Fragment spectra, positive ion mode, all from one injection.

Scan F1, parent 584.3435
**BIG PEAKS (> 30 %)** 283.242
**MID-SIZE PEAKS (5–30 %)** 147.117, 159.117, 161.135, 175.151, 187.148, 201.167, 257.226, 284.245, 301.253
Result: Ion C30H50NO10+, likely [M+NH4]+ of C30H46O10; structure open. Class: Steroids and steroid derivatives. (p = 0.98). Elutes at 235 s.
Peak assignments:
  301.253: C21H33O+
  283.242: C21H31+
  187.148: C14H19+
  159.117: C12H15+
  147.117: C11H15+

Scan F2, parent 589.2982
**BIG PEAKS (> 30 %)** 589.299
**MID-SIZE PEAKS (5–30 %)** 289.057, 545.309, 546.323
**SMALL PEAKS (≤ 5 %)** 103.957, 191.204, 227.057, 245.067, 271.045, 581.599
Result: The ion is C30H46NaO10+. (p = 0.94). Elutes at 235 s.
Peak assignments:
  589.299: C30H46NaO10+ precursor
  545.309: C29H46NaO8+ loss of CO2
  289.057: C11H13O9+
  271.045: C11H11O8+
  245.067: C10H13O7+
  227.057: C10H11O6+

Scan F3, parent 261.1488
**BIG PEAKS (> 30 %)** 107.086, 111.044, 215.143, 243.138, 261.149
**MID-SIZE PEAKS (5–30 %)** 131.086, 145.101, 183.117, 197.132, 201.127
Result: The ion is C16H21O3+. (p = 1.00). Elutes at 229 s.
Peak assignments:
  261.149: C16H21O3+ precursor
  243.138: C16H19O2+ loss of H2O
  215.143: C15H19O+ loss of CH2O2
  201.127: C14H17O+ loss of C2H4O2
  197.132: C15H17+ loss of CH2O2 + H2O
  183.117: C14H15+ loss of C2H6O3
  145.101: C11H13+ loss of C5H8O3
  131.086: C10H11+ loss of C6H10O3
  111.044: C6H7O2+ loss of C10H14O
  107.086: C8H11+ loss of C8H10O3

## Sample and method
Source: Zea mays
Instrument: Q-Exactive
Method: Q-Exactive LC-MS/MS
Project: 3D-Maize I
